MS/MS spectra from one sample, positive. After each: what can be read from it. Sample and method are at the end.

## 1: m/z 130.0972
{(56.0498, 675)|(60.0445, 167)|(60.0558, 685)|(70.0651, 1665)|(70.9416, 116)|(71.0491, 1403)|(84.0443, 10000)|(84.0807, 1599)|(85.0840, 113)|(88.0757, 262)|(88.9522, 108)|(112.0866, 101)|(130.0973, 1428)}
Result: Composition C5H12N3O+; not identified further. May be an in-source fragment. Elutes at 2.5 min.
Annotated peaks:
- 56.0498 C3H6N+ loss of C2H6N2O
- 70.0651 C4H8N+ loss of CH4N2O
- 71.0491 C4H7O+ loss of CH5N3
- 84.0443 C4H6NO+ loss of CH6N2
- 130.0973 C5H12N3O+ (precursor)

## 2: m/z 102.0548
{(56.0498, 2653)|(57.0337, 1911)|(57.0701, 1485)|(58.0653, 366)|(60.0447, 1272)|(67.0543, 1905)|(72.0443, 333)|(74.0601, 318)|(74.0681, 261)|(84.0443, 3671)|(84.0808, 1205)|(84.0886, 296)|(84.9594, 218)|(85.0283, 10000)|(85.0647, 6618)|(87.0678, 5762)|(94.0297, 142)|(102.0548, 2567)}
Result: Composition C4H8NO2+; not identified further. Elutes at 2.4 min.
Annotated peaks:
- 56.0498 C3H6N+ loss of CH2O2
- 57.0337 C3H5O+ loss of CH3NO
- 60.0447 C2H6NO+ loss of C2H2O
- 84.0443 C4H6NO+ loss of H2O
- 85.0283 C4H5O2+ loss of NH3
- 102.0548 C4H8NO2+ (precursor)

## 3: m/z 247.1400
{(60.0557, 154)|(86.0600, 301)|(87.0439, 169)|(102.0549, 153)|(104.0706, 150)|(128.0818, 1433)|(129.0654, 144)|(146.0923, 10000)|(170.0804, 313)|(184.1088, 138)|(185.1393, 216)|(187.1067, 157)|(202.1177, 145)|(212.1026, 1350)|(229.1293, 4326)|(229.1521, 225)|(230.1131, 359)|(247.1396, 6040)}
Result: C9H19N4O4+; most likely C9H18N4O4 as [M+H]+. No structure assigned. Elutes at 2.5 min.
Annotated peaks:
- 128.0818 C5H10N3O+
- 146.0923 C5H12N3O2+
- 212.1026 C9H14N3O3+ loss of H2O + NH3
- 229.1293 C9H17N4O3+ loss of H2O
- 247.1396 C9H19N4O4+ (precursor)

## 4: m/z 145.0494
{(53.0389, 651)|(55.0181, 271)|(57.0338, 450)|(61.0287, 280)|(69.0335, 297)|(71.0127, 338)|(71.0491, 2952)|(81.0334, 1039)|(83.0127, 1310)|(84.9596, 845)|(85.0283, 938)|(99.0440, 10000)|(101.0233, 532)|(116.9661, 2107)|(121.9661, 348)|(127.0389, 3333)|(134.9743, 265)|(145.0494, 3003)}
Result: Composition C6H9O4+; not identified further. Elutes at 2.5 min.
Annotated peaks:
- 53.0389 C4H5+ loss of C2H4O4
- 57.0338 C3H5O+ loss of C3H4O3
- 71.0491 C4H7O+ loss of C2H2O3
- 81.0334 C5H5O+ loss of CH2O2 + H2O
- 83.0127 C4H3O2+ loss of C2H6O2
- 85.0283 C4H5O2+ loss of C2H4O2
- 99.0440 C5H7O2+ loss of CH2O2
- 101.0233 C4H5O3+ loss of C2H4O
- 127.0389 C6H7O3+ loss of H2O
- 145.0494 C6H9O4+ (precursor)

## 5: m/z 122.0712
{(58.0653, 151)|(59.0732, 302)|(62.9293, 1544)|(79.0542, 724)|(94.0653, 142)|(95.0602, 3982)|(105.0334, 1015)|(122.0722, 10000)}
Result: Composition C6H8N3+; not identified further. Elutes at 2.5 min.
Annotated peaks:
- 95.0602 C5H7N2+ loss of HCN
- 122.0722 C6H8N3+ (precursor)

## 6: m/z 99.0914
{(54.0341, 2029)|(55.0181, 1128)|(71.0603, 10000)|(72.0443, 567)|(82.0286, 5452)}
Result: Composition C5H11N2+; not identified further. Elutes at 2.6 min.
Annotated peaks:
- 54.0341 C3H4N+ loss of C2H7N
- 71.0603 C3H7N2+ loss of C2H4

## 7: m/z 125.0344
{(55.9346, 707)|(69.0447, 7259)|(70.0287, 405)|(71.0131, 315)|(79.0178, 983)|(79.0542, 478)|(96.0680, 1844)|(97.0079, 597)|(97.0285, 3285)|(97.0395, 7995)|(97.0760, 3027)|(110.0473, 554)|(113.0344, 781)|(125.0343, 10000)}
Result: Composition C5H5N2O2+; not identified further. May be an in-source fragment. Elutes at 2.3 min.
Annotated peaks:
- 69.0447 C3H5N2+ loss of C2O2
- 70.0287 C3H4NO+ loss of C2HNO
- 97.0395 C4H5N2O+ loss of CO
- 125.0343 C5H5N2O2+ (precursor)

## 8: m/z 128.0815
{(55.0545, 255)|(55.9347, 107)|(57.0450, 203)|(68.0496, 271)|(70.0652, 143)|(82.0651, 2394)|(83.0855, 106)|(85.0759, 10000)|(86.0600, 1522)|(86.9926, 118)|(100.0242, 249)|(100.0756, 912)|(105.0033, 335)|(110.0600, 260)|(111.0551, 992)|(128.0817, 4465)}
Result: Composition C5H10N3O+; not identified further. Elutes at 2.3 min.
Annotated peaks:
- 85.0759 C4H9N2+ loss of HNCO
- 86.0600 C4H8NO+ loss of CH2N2
- 111.0551 C5H7N2O+ loss of NH3
- 128.0817 C5H10N3O+ (precursor)

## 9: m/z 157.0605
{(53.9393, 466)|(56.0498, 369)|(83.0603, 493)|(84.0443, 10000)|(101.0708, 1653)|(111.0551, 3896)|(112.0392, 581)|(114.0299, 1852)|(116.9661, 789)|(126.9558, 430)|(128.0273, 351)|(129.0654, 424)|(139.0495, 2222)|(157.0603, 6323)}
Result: Composition C6H9N2O3+; not identified further. Elutes at 2.4 min.
Annotated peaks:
- 83.0603 C4H7N2+ loss of C2H2O3
- 84.0443 C4H6NO+ loss of C2H3NO2
- 101.0708 C4H9N2O+ loss of C2O2
- 111.0551 C5H7N2O+ loss of CH2O2
- 112.0392 C5H6NO2+ loss of CH3NO
- 129.0654 C5H9N2O2+ loss of CO
- 139.0495 C6H7N2O2+ loss of H2O
- 157.0603 C6H9N2O3+ (precursor)

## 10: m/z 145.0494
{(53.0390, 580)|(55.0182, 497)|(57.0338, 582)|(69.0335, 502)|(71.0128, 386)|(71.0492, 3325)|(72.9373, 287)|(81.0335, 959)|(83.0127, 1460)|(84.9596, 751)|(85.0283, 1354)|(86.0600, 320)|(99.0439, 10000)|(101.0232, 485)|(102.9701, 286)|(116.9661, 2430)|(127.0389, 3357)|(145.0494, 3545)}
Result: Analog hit: Monomethyl glutaric acid | COC(=O)CCCC(=O)O | [M+H-H2O]+ | delta +15.9949 | +O. That gives C6H9O4+. The link is tentative. Elutes at 2.4 min.
Annotated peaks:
- 53.0390 C4H5+ loss of C2H4O4
- 55.0182 C3H3O+ loss of C3H6O3
- 57.0338 C3H5O+ loss of C3H4O3
- 69.0335 C4H5O+ loss of C2H4O3
- 71.0128 C3H3O2+ loss of C3H6O2
- 71.0492 C4H7O+ loss of C2H2O3
- 81.0335 C5H5O+ loss of CH2O2 + H2O
- 85.0283 C4H5O2+ loss of C2H4O2
- 99.0439 C5H7O2+ loss of CH2O2
- 101.0232 C4H5O3+ loss of C2H4O
- 127.0389 C6H7O3+ loss of H2O
- 145.0494 C6H9O4+ (precursor)

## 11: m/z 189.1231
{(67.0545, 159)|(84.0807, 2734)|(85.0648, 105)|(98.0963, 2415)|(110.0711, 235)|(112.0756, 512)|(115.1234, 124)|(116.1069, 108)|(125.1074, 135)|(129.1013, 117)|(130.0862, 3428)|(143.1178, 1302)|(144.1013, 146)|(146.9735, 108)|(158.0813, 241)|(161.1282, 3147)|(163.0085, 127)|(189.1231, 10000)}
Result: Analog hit: N2-Formyl Lysine | NCCCCC(N=CO)C(=O)O | [M+H]+ | delta +14.0157 | +CH2. So [M+H]+ of C8H16N2O3. Suggests one more CH2 (methylated form or homolog). Treat the relationship as a lead only. Elutes at 2.3 min.
Annotated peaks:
- 67.0545 C5H7+
- 84.0807 C5H10N+
- 85.0648 C5H9O+
- 98.0963 C6H12N+ loss of C2H5NO3
- 112.0756 C6H10NO+ loss of C2H7NO2
- 115.1234 C6H15N2+ loss of C2H2O3
- 116.1069 C6H14NO+ loss of C2H3NO2
- 129.1013 C6H13N2O+ loss of C2H4O2
- 130.0862 C6H12NO2+ loss of C2H5NO
- 143.1178 C7H15N2O+ loss of CH2O2
- 144.1013 C7H14NO2+ loss of CH3NO
- 158.0813 C7H12NO3+ loss of CH5N
- 161.1282 C7H17N2O2+ loss of CO
- 189.1231 C8H17N2O3+ (precursor)

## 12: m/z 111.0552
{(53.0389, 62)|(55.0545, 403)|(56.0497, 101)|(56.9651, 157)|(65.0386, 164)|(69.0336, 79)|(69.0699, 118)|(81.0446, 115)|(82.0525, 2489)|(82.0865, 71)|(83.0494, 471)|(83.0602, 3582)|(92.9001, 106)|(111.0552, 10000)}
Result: C5H7N2O+; most likely C5H6N2O as [M+H]+. No structure assigned. Class: Azoles. Elutes at 2.4 min.
Ranked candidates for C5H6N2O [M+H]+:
- Imidazole-4-acetaldehyde, O=CCc1c[nH]cn1 (0.41)
- 1,2-dihydropyrazine-2-carbaldehyde, O=CC1C=NC=CN1 (0.04)
- something else (0.55)
Annotated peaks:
- 55.0545 C4H7+ loss of CN2O
- 83.0602 C4H7N2+ loss of CO
- 111.0552 C5H7N2O+ (precursor)

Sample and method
Organism: Homo sapiens
Sample metadata: material: serum; method: LC-MS/MS positive, data-dependent MS2 setting IE2
Title: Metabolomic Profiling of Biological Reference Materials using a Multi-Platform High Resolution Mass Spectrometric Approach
